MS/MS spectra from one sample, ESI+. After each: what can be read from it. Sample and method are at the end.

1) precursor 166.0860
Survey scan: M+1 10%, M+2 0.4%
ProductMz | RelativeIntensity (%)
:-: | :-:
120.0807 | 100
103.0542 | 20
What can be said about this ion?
Putatively Phenylalanine (C9H11NO2, [M+H]+): NC(Cc1ccccc1)C(=O)O No standard was run, so an isomer is possible. RT = 0.2 min CE 50.
Peaks: 120.0807 C8H10N+ loss of CH2O2 | 103.0542 C8H7+ loss of CH5NO2

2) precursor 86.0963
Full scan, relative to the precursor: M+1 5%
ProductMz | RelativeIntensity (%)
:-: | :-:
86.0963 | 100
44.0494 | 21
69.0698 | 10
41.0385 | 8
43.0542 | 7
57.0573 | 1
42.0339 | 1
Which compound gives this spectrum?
Composition C5H12N+; not identified further. May be an in-source fragment. (p = 1.00). RT = 0.2 min CE 50.
Peaks: 86.0963 C5H12N+ (precursor) | 69.0698 C5H9+ loss of NH3 | 44.0494 C2H6N+ loss of C3H6 | 43.0542 C3H7+ loss of C2H5N | 42.0339 C2H4N+ loss of C3H8 | 41.0385 C3H5+ loss of C2H7N

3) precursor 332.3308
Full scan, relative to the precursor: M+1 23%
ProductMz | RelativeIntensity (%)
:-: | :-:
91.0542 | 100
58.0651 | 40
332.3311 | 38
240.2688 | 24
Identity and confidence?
Benzyl-dimethyl-tetradecylammonium, CCCCCCCCCCCCCC[N+](C)(C)Cc1ccccc1 or a close isomer (C23H42N, [M]+). (p = 0.97). RT = 0.2 min CE 50.
Structure candidates for C23H42N [M]+, most likely first: Benzyl-dimethyl-tetradecylammonium, CCCCCCCCCCCCCC[N+](C)(C)Cc1ccccc1: 97% | not listed: 3%
Peaks: 332.3311 C23H42N+ (precursor) | 240.2688 C16H34N+ loss of C7H8 | 91.0542 C7H7+ | 58.0651 C3H8N+

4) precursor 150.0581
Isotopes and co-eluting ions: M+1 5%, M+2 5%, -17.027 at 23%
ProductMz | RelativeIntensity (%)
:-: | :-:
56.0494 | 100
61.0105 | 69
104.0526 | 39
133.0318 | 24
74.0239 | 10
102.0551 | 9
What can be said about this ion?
Putatively Methionine (C5H11NO2S, [M+H]+): CSCCC(N)C(=O)O. Belongs to Organic acids and derivatives > Carboxylic acids and derivatives. RT = 0.2 min CE 50.
Peaks: 133.0318 C5H9O2S+ loss of NH3 | 104.0526 C4H10NS+ loss of CH2O2 | 102.0551 C4H8NO2+ loss of CH4S | 61.0105 C2H5S+ loss of C3H7NO2 | 56.0494 C3H6N+ loss of C2H6O2S

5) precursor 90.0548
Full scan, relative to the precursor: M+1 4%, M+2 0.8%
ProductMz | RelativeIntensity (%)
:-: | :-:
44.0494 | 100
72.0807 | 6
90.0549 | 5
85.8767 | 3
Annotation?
Composition C3H8NO2+; not identified further. (p = 1.00). RT = 0.2 min CE 50.
Structure candidates for C3H7NO2 [M+H]+, most likely first: Alanine, CC(N)C(=O)O: 5% | Sarcosine, CNCC(=O)O: 4% | beta-Alanine, NCCC(=O)O: 3% | not listed: 88%
Peaks: 90.0549 C3H8NO2+ (precursor) | 44.0494 C2H6N+ loss of CH2O2

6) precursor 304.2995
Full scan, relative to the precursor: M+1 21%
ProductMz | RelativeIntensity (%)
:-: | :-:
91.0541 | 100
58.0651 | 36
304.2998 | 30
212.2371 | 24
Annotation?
Composition C21H38N+; not identified further. (p = 1.00). RT = 0.2 min CE 50.
Peaks: 304.2998 C21H38N+ (precursor) | 212.2371 C14H30N+ loss of C7H8 | 91.0541 C7H7+ | 58.0651 C3H8N+

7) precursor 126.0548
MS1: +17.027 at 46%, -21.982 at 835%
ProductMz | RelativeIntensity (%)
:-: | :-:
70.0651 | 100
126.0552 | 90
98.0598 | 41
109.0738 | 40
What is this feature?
Composition C6H8NO2+; not identified further. (p = 0.99). RT = 0.2 min CE 50.
Peaks: 126.0552 C6H8NO2+ (precursor) | 98.0598 C5H8NO+ loss of CO | 70.0651 C4H8N+ loss of C2O2

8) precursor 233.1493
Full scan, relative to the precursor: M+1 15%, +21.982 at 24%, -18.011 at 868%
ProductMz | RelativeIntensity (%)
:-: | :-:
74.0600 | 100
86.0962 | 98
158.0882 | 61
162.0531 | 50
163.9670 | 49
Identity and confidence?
Composition C10H21N2O4+; not identified further. Class: Carboxylic acids and derivatives. (p = 0.96). RT = 0.2 min CE 50.
Structure candidates for C10H20N2O4 [M+H]+, most likely first: Thr-Ile, CCC(C)C(NC(=O)C(N)C(C)O)C(=O)O: 10% | not listed: 90%
Peaks: 86.0962 C5H12N+ | 74.0600 C3H8NO+

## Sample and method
Mass spectrometer: Thermo Orbitrap Exploris 240
Run type: pooled QC
This injection: material: Bacterial cells
Project: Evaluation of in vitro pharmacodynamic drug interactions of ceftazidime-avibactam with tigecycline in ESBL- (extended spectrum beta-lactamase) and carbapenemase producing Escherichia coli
